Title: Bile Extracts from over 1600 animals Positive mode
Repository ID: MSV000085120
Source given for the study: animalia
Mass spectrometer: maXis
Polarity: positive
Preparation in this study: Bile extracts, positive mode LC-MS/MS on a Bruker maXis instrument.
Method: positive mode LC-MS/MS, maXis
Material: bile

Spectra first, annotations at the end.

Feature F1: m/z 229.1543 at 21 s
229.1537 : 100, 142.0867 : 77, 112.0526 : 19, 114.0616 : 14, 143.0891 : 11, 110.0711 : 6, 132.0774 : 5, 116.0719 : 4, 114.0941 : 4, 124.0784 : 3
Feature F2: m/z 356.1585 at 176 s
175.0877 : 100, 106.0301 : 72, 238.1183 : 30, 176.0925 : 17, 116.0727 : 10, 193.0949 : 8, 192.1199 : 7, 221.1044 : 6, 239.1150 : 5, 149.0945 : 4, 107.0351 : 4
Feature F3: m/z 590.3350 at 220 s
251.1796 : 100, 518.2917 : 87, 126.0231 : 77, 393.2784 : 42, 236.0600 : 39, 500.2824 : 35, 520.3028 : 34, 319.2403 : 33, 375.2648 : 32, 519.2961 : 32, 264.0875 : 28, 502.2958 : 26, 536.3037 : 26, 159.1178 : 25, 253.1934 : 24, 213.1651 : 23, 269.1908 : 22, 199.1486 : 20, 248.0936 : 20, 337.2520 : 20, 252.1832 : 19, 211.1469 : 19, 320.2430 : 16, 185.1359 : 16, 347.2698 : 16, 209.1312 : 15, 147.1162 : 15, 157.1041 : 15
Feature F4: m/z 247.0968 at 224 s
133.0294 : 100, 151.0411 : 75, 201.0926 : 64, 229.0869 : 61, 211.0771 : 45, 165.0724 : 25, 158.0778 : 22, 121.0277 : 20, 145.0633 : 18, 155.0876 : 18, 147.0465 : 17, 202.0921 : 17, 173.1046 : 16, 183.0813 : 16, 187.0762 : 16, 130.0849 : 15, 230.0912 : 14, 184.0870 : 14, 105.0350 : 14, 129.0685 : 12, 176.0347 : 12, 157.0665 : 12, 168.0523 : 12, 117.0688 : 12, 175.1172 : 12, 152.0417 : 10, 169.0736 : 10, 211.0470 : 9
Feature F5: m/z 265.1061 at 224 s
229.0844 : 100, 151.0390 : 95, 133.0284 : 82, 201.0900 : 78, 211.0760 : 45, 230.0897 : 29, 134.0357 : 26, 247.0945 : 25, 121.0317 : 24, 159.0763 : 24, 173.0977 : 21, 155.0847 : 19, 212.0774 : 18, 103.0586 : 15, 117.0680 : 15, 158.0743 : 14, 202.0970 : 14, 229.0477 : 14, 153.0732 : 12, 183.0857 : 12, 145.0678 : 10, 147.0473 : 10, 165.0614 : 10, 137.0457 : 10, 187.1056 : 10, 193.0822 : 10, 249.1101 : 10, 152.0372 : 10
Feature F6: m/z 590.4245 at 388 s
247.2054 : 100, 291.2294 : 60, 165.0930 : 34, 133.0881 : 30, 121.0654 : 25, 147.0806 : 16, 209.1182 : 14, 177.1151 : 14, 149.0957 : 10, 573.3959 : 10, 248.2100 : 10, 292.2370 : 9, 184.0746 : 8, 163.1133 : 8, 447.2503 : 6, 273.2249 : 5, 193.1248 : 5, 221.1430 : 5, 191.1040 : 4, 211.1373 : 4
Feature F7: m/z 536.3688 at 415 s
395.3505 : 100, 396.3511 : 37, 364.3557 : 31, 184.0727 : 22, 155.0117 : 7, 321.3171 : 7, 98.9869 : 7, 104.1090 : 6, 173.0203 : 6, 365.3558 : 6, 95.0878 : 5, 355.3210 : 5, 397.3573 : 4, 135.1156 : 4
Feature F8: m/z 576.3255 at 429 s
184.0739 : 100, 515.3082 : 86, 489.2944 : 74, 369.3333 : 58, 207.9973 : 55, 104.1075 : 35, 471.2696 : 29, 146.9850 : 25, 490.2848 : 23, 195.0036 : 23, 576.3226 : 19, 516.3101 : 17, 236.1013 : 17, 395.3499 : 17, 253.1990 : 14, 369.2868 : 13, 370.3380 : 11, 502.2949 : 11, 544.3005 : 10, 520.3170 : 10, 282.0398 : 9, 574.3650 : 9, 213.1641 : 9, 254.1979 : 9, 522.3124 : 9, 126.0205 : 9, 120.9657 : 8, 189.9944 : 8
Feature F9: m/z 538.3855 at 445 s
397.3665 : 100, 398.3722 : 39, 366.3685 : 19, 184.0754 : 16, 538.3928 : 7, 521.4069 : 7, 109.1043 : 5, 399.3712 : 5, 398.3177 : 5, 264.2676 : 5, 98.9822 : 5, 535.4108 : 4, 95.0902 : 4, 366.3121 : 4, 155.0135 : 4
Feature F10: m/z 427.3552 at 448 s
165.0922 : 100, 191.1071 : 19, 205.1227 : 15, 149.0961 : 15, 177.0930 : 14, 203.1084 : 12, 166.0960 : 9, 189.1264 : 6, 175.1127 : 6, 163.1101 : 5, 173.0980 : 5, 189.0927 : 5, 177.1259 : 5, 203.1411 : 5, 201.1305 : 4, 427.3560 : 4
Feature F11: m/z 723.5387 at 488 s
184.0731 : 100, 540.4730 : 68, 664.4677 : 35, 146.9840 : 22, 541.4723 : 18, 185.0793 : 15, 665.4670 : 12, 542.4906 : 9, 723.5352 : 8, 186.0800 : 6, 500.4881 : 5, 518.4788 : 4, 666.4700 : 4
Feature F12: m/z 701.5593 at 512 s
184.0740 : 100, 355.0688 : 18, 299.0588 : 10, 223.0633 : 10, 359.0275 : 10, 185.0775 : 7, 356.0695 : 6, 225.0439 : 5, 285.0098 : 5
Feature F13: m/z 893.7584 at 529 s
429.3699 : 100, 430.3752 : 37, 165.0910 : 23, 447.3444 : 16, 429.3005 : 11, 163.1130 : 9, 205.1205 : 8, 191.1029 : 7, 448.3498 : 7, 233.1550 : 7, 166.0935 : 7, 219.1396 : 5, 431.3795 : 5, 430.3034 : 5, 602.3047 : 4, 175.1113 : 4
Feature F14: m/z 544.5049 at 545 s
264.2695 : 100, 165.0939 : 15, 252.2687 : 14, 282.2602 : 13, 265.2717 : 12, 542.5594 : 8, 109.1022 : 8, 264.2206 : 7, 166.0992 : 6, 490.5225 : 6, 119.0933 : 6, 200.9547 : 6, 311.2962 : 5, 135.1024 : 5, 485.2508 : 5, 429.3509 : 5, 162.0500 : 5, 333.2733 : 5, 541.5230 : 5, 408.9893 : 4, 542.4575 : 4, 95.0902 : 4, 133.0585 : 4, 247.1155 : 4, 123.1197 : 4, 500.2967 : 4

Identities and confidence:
F1 (229.1543): Composition C11H21N2O3+; not identified further.
Assigned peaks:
  116.0719: C5H10NO2+
  142.0867: C7H12NO2+ loss of C4H9NO
  229.1537: C11H21N2O3+ (precursor)
Ranked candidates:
  30% Tmap, CC(C(=O)N1CCCC1C(=O)[O-])[N+](C)(C)C as [M]+
  5% C[N+](C)(C)CCC(=O)N1CCCC1C(=O)O as [M]+ (in silico)
  65% none of these
F2 (356.1585): Ion C19H22N3O4+, likely [M+H]+ of C19H21N3O4; structure open. Estimated probability 0.92.
Assigned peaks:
  106.0301: C6H4NO+
  175.0877: C10H11N2O+
  238.1183: C11H16N3O3+
F3 (590.3350): Composition C29H52NO9S+; not identified further. This ion alone may not settle the call. Estimated probability 0.90.
Assigned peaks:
  126.0231: C2H8NO3S+
  147.1162: C11H15+
  157.1041: C9H17S+
  159.1178: C12H15+
  185.1359: C11H21S+
  199.1486: C15H19+
  209.1312: C16H17+
  211.1469: C16H19+
  236.0600: C8H14NO5S+
  251.1796: C19H23+
  253.1934: C19H25+
  319.2403: C24H31+
  347.2698: C26H35+
  375.2648: C27H35O+
  518.2917: C29H44NO5S+ loss of H8O4
  536.3037: C29H46NO6S+ loss of 3 H2O
F4 (247.0968): Composition C14H15O4+; not identified further.
Assigned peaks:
  105.0350: C7H5O+
  117.0688: C9H9+
  121.0277: C7H5O2+
  129.0685: C10H9+
  133.0294: C8H5O2+
  145.0633: C10H9O+
  157.0665: C11H9O+ loss of C3H6O3
  183.0813: C13H11O+ loss of CH2O2 + H2O
  187.0762: C12H11O2+ loss of C2H4O2
  201.0926: C13H13O2+ loss of CH2O2
  211.0771: C14H11O2+ loss of 2 H2O
  229.0869: C14H13O3+ loss of H2O
F5 (265.1061): Ion C14H17O5+, likely [M+H]+ of C14H16O5; structure open. Estimated probability 0.77.
Assigned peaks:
  133.0284: C8H5O2+
  137.0457: C4H9O5+
  151.0390: C8H7O3+
  155.0847: C12H11+
  173.0977: C12H13O+ loss of C2H4O4
  201.0900: C13H13O2+ loss of CH2O2 + H2O
  211.0760: C14H11O2+ loss of 3 H2O
  229.0844: C14H13O3+ loss of 2 H2O
  247.0945: C14H15O4+ loss of H2O
F6 (590.4245): Composition C31H60NO9+; not identified further. Likely class: Benzene and substituted derivatives.
Assigned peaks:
  121.0654: C8H9O+
  147.0806: C10H11O+
  149.0957: C10H13O+
  163.1133: C11H15O+
  165.0930: C10H13O2+
  184.0746: C12H10NO+
  209.1182: C12H17O3+
  247.2054: C17H27O+
  291.2294: C19H31O2+
  573.3959: C31H57O9+ loss of NH3
F7 (536.3688): Composition C27H55NO7P+; not identified further. Likely class: Glycerophospholipids. Estimated probability 1.00.
Assigned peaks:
  135.1156: C10H15+
  173.0203: C3H10O6P+
  184.0727: C5H15NO4P+
  321.3171: C22H41O+
  355.3210: C22H43O3+
  364.3557: C24H46NO+
  395.3505: C25H47O3+
F8 (576.3255): Composition C26H52NNaO9P+; not identified further. Likely class: Glycerophospholipids. This ion alone may not settle the call.
Assigned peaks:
  104.1075: C5H14NO+
  146.9850: C4H4O4P+
  207.9973: C3H8NNaO6P+
  213.1641: C16H21+
  236.1013: C7H20NNaO4P+
  369.3333: C23H45O3+
  515.3082: C25H49NaO7P+ loss of CH3NO2
  522.3124: C23H50NNaO8P+ loss of C3H2O
  544.3005: C25H48NNaO8P+ loss of CH4O
  576.3226: C26H52NNaO9P+ (precursor)
F9 (538.3855): Composition C27H57NO7P+; not identified further. Likely class: Glycerophospholipids. Estimated probability 1.00.
Assigned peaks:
  264.2676: C18H34N+
  366.3121: C19H45NO3P+
  397.3665: C25H49O3+
  538.3928: C27H57NO7P+ (precursor)
F10 (427.3552): Composition C29H47O2+; not identified further. Estimated probability 0.94.
Assigned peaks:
  149.0961: C10H13O+
  163.1101: C11H15O+
  165.0922: C10H13O2+
  173.0980: C12H13O+
  175.1127: C12H15O+
  177.0930: C11H13O2+
  177.1259: C12H17O+
  189.0927: C12H13O2+
  189.1264: C13H17O+
  191.1071: C12H15O2+
  203.1084: C13H15O2+
  203.1411: C14H19O+
  205.1227: C13H17O2+
  427.3560: C29H47O2+ (precursor)
Ranked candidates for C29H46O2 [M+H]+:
  48% CC(C)=CCCC(C)=CCCC(C)CCCC1(C)CCc2c(C)c(O)c(C)c(C)c2O1
  52% none of these
F11 (723.5387): Composition C39H77N2NaO6P+; not identified further. Estimated probability 0.99.
Assigned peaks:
  146.9840: C4H4O4P+
  500.4881: C34H62NO+
  664.4677: C36H68NNaO6P+ loss of C3H9N
  665.4670: C35H67N2NaO6P+ loss of C4H10
  723.5352: C39H77N2NaO6P+ (precursor)
F12 (701.5593): sphingomyelin; SM 34:2;O2; C39H77N2O6P; [M+H]+.
F13 (893.7584): Composition C58H101O6+; not identified further.
Assigned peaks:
  163.1130: C11H15O+
  165.0910: C10H13O2+
  175.1113: C12H15O+
  205.1205: C13H17O2+
  219.1396: C14H19O2+
  233.1550: C15H21O2+
  429.3005: C27H41O4+
  429.3699: C29H49O2+
  447.3444: C28H47O4+
F14 (544.5049): ceramide; Cer 18:1;O2/18:2; C36H67NO3; [M+H-H2O]+.
Assigned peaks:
  109.1022: C8H13+
  252.2687: C17H34N+
  264.2695: C18H34N+
  311.2962: C20H39O2+
